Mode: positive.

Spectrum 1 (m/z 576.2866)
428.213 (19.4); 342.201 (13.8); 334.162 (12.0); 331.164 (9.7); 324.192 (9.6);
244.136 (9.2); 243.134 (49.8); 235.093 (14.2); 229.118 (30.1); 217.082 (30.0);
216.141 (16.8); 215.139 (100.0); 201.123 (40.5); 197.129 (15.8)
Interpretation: C24H42N5O11+; most likely C24H41N5O11 as [M+H]+. No structure assigned. Class: Polypeptides. RT = 115 s.
Fragment ions: 197.129 C10H17N2O2+; 201.123 C9H17N2O3+; 215.139 C10H19N2O3+; 217.082 C8H13N2O5+; 229.118 C10H17N2O4+; 235.093 C8H15N2O6+; 243.134 C11H19N2O4+; 324.192 C16H26N3O4+

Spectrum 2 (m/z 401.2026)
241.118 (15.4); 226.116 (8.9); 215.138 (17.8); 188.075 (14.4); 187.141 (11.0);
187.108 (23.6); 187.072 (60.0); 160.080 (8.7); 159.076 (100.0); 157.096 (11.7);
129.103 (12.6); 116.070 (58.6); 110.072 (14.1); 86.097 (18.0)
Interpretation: C17H29N4O7+; most likely C17H28N4O7 as [M+H]+. No structure assigned. RT = 115 s.
Fragment ions: 86.097 C5H12N+; 110.072 C5H8N3+; 116.070 C5H10NO2+; 129.103 C6H13N2O+; 157.096 C7H13N2O2+; 159.076 C6H11N2O3+; 187.072 C7H11N2O4+; 187.108 C8H15N2O3+; 215.138 C10H19N2O3+ (loss of C7H10N2O4); 241.118 C11H17N2O4+ (loss of C6H12N2O3)

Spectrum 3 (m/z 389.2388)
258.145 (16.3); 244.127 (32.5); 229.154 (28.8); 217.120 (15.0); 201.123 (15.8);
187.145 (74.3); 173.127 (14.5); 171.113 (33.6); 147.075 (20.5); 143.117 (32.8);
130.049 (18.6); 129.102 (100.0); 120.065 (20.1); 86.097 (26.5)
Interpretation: C17H33N4O6+; most likely C17H32N4O6 as [M+H]+. No structure assigned. RT = 157 s.
Fragment ions: 86.097 C5H12N+; 120.065 C4H10NO3+; 129.102 C6H13N2O+; 130.049 C5H8NO3+; 143.117 C7H15N2O+; 147.075 C5H11N2O3+; 171.113 C8H15N2O2+; 173.127 C8H17N2O2+; 187.145 C9H19N2O2+; 201.123 C9H17N2O3+ (loss of C8H16N2O3); 229.154 C11H21N2O3+ (loss of C6H12N2O3); 244.127 C10H18N3O4+ (loss of C7H15NO2); 258.145 C11H20N3O4+ (loss of C6H13NO2)

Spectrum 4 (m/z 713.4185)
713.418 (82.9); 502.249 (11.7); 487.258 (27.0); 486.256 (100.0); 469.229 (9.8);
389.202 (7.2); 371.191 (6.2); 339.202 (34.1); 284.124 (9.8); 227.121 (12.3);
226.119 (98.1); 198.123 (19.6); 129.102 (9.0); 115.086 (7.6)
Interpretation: The ion is C32H57N8O10+. Class: Carboxylic acids and derivatives. RT = 176 s.
Fragment ions: 115.086 C5H11N2O+; 129.102 C6H13N2O+; 198.123 C9H16N3O2+; 226.119 C10H16N3O3+; 502.249 C21H36N5O9+; 713.418 C32H57N8O10+ precursor

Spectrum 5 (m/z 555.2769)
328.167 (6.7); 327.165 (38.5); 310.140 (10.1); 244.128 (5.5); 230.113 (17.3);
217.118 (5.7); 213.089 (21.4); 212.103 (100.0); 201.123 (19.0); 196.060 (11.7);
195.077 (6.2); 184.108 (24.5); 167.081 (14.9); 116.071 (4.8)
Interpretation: C24H39N6O9+; most likely C24H38N6O9 as [M+H]+. No structure assigned. Class: Polypeptides. RT = 176 s.
Fragment ions: 116.071 C5H10NO2+; 167.081 C8H11N2O2+; 184.108 C8H14N3O2+; 195.077 C9H11N2O3+; 201.123 C9H17N2O3+; 212.103 C9H14N3O3+; 230.113 C9H16N3O4+; 310.140 C14H20N3O5+
Structure candidates for C24H38N6O9 [M+H]+, most likely first: CCC(C)C(NC(=O)C(N)CC(=O)O)C(=O)N1CCCC1C(=O)NC(CC(N)=O)C(=O)N1CCCC1C(=O)O (in silico) (7%); CC(C)CC(NC(=O)C(N)CC(=O)O)C(=O)N1CCCC1C(=O)NC(CC(N)=O)C(=O)N1CCCC1C(=O)O (in silico) (3%); none of these (90%)

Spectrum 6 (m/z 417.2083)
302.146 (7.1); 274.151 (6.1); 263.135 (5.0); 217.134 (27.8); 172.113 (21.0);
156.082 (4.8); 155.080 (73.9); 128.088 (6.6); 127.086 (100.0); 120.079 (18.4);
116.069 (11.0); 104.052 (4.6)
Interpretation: C21H29N4O5+; most likely C21H28N4O5 as [M+H]+. No structure assigned. Class: Polypeptides. RT = 195 s.
Fragment ions: 120.079 C8H10N+; 127.086 C6H11N2O+; 155.080 C7H11N2O2+; 172.113 C12H14N+; 217.134 C13H17N2O+; 263.135 C9H19N4O5+ (loss of C12H10)
Structure candidates for C21H28N4O5 [M+H]+, most likely first: NCC(=O)N1CCCC1C(=O)NC(Cc1ccccc1)C(=O)N1CCCC1C(=O)O (in silico) (21%); none of these (79%)

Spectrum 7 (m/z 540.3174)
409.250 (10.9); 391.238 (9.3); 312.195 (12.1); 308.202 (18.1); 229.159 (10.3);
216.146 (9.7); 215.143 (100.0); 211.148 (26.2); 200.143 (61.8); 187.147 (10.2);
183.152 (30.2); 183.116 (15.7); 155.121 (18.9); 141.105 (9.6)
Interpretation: The ion is C29H42N5O5+. This ion alone may not settle the call. RT = 218 s.
Fragment ions: 183.116 C14H15+; 187.147 C14H19+; 200.143 C14H18N+; 211.148 C16H19+; 215.143 C15H19O+; 229.159 C16H21O+; 308.202 C21H26NO+; 409.250 C25H33N2O3+ (loss of C4H9N3O2)

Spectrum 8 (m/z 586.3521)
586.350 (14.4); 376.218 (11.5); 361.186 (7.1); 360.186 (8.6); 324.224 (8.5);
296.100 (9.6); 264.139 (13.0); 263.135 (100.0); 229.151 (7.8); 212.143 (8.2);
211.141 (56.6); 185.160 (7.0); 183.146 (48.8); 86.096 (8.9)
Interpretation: C31H48N5O6+; most likely C31H47N5O6 as [M+H]+. No structure assigned. RT = 253 s.
Fragment ions: 86.096 C5H12N+; 211.141 C6H19N4O4+; 263.135 C9H19N4O5+; 324.224 C12H30N5O5+; 360.186 C14H26N5O6+; 361.186 C18H25N4O4+; 376.218 C15H30N5O6+
Structure candidates for C31H47N5O6 [M+H]+, most likely first: CC(C)CC(N)C(=O)N1CCCC1C(=O)NC(CC(C)C)C(=O)N1CCCC1C(=O)NC(Cc1ccccc1)C(=O)O (10%); CCC(C)C(NC(=O)C1CCCN1C(=O)C(N)CC(C)C)C(=O)N1CCCC1C(=O)NC(Cc1ccccc1)C(=O)O (in silico) (3%); none of these (87%)

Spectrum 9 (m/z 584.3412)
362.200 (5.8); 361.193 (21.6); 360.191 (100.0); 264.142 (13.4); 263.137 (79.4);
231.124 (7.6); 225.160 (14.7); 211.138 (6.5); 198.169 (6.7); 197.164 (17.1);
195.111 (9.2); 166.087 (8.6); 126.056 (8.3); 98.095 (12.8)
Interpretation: C31H46N5O6+; most likely C31H45N5O6 as [M+H]+. No structure assigned. Class: Polypeptides. RT = 267 s.
Fragment ions: 98.095 C6H12N+; 126.056 C6H8NO2+; 166.087 C9H12NO2+; 197.164 C11H21N2O+; 211.138 C6H19N4O4+; 225.160 C12H21N2O2+

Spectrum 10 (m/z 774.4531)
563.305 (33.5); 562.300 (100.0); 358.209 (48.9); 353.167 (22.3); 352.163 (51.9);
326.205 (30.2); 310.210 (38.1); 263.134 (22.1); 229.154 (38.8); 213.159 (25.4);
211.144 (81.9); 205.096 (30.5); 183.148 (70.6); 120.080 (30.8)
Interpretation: C42H60N7O7+; most likely C42H59N7O7 as [M+H]+. No structure assigned. Class: Polypeptides. RT = 284 s.
Fragment ions: 120.080 C8H10N+; 183.148 C10H19N2O+; 211.144 C11H19N2O2+; 213.159 C11H21N2O2+; 229.154 C11H21N2O3+; 263.134 C9H19N4O5+

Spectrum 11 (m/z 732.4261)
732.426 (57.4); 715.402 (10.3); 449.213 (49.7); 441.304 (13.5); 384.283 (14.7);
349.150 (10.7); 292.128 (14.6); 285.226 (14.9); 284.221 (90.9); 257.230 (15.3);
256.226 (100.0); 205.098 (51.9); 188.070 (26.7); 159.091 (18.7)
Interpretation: C36H58N7O9+; most likely C36H57N7O9 as [M+H]+. No structure assigned. Class: Polypeptides. RT = 295 s.
Fragment ions: 159.091 C10H11N2+; 205.098 C11H13N2O2+; 715.402 C36H55N6O9+ (loss of NH3); 732.426 C36H58N7O9+ precursor

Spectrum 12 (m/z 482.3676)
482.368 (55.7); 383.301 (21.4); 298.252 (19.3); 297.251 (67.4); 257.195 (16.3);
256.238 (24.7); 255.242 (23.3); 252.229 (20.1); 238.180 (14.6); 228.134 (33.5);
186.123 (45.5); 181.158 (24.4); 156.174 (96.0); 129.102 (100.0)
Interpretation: C25H48N5O4+; most likely C25H47N5O4 as [M+H]+. No structure assigned. Class: Carboxylic acids and derivatives. RT = 299 s.
Fragment ions: 129.102 C6H13N2O+; 156.174 C10H22N+; 181.158 C12H21O+; 186.123 C8H16N3O2+; 228.134 C10H18N3O3+; 238.180 C14H24NO2+; 255.242 C15H31N2O+; 256.238 C14H30N3O+; 257.195 C12H25N4O2+; 297.251 C17H33N2O2+ (loss of C8H15N3O2); 383.301 C20H39N4O3+ (loss of C5H9NO); 482.368 C25H48N5O4+ precursor
Structure candidates for C25H47N5O4 [M+H]+, most likely first: CCCCCCCCCC1CC(=O)NCC(=O)NC(CCCCN)C(=O)NC(C(C)C)C(=O)N1 (10%); CC(C)CCCCCCC1CC(=O)NCC(=O)NC(CCCCN)C(=O)NC(C(C)C)C(=O)N1 (in silico) (3%); none of these (87%)

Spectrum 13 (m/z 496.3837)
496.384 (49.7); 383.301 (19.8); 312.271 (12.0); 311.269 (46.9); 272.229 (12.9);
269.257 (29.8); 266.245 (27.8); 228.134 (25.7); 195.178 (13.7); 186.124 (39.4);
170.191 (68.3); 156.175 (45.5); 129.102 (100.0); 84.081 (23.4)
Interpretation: C26H50N5O4+; most likely C26H49N5O4 as [M+H]+. No structure assigned. Class: Carboxylic acids and derivatives. RT = 310 s.
Fragment ions: 84.081 C5H10N+; 129.102 C6H13N2O+; 156.175 C10H22N+; 170.191 C11H24N+; 186.124 C8H16N3O2+; 228.134 C10H18N3O3+; 266.245 C17H32NO+; 269.257 C16H33N2O+; 311.269 C18H35N2O2+ (loss of C8H15N3O2); 383.301 C20H39N4O3+ (loss of C6H11NO); 496.384 C26H50N5O4+ precursor

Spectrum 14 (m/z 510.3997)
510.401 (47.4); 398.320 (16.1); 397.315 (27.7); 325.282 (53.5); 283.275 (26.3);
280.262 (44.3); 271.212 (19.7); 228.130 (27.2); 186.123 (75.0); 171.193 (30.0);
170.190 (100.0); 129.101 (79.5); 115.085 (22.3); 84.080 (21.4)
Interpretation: C27H52N5O4+; most likely C27H51N5O4 as [M+H]+. No structure assigned. Class: Carboxylic acids and derivatives. RT = 323 s.
Fragment ions: 84.080 C5H10N+; 129.101 C6H13N2O+; 170.190 C11H24N+; 186.123 C8H16N3O2+; 271.212 C13H27N4O2+; 280.262 C18H34NO+; 283.275 C17H35N2O+; 325.282 C19H37N2O2+ (loss of C8H15N3O2); 397.315 C21H41N4O3+ (loss of C6H11NO); 398.320 C25H40N3O+ (loss of C2H12N2O3); 510.401 C27H52N5O4+ precursor

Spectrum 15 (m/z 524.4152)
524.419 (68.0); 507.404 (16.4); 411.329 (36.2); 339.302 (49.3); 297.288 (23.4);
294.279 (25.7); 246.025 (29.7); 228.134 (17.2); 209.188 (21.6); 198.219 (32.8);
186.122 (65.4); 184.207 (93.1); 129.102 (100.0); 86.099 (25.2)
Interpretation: C28H54N5O4+; most likely C28H53N5O4 as [M+H]+. No structure assigned. Class: Carboxylic acids and derivatives. RT = 341 s.
Fragment ions: 129.102 C6H13N2O+; 184.207 C12H26N+; 186.122 C8H16N3O2+; 228.134 C10H18N3O3+; 294.279 C19H36NO+; 297.288 C18H37N2O+; 411.329 C22H43N4O3+ (loss of C6H11NO); 524.419 C28H54N5O4+ precursor
Structure candidates for C28H53N5O4 [M+H]+, most likely first: CCCCCCCCCCCC1CC(=O)NCC(=O)NC(CCCCN)C(=O)NC(C(C)CC)C(=O)N1 (4%); CCCCCCCCCCCC1CC(=O)NCC(=O)NC(CCCCN)C(=O)NC(CC(C)C)C(=O)N1 (3%); CCC(C)C1NC(=O)C(CCCCN)NC(=O)CNC(=O)CC(CCCCCCCCC(C)C)NC1=O (in silico) (3%); none of these (90%)

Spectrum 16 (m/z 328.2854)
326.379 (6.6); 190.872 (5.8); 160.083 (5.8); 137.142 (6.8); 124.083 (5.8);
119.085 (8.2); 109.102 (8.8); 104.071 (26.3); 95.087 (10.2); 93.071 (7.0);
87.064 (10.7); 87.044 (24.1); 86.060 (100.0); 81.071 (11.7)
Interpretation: C19H38NO3+; most likely C19H37NO3 as [M+H]+. No structure assigned. Class: Fatty Acyls. RT = 437 s.
Fragment ions: 81.071 C6H9+; 86.060 C4H8NO+; 87.044 C4H7O2+; 93.071 C7H9+; 95.087 C7H11+; 104.071 C4H10NO2+; 109.102 C8H13+; 119.085 C9H11+
Structure candidates for C19H37NO3 [M+H]+, most likely first: GABA-C15:0, CCCCCCCCCCCCCCC(=O)NCCCC(=O)O (in silico) (10%); none of these (90%)

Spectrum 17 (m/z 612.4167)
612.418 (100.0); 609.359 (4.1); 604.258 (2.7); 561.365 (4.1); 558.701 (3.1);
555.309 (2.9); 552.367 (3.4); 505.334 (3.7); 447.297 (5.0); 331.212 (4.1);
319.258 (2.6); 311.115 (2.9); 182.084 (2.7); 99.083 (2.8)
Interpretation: No annotation. RT = 498 s

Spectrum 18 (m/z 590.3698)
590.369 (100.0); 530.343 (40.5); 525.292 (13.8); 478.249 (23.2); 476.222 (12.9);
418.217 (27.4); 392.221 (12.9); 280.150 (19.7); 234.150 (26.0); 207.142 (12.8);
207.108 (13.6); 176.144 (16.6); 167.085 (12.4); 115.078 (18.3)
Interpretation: No confident match or formula. RT = 508 s

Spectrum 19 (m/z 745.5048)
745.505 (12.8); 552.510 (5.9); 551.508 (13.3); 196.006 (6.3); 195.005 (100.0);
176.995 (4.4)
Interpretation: C38H75NaO10P+; most likely C38H75O10P as [M+Na]+. No structure assigned. Class: Glycerophospholipids. RT = 535 s.
Fragment ions: 551.508 C35H67O4+ (loss of C3H8NaO6P); 745.505 C38H75NaO10P+ precursor

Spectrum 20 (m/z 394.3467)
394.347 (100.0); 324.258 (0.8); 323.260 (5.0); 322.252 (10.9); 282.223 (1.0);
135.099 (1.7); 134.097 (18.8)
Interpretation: Level 3: C28H43N | [M+H]+ | DODPA or isomer | CC(C)(CC(C)(C)C)c1ccc(Nc2ccc(C(C)(C)CC(C)(C)C)cc2)cc1. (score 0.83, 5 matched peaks). RT = 609 s.
Fragment ions: 134.097 C9H12N+; 322.252 C23H32N+ (loss of C5H12); 394.347 C28H44N+ precursor

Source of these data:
Source given for the study: environmental samples
Acquired on: maXis
Preparation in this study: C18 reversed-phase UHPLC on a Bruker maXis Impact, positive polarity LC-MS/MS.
Setting: cave
Material: bacterial isolate
Dataset: Cave Bacteria Metabolic Profiling
Repository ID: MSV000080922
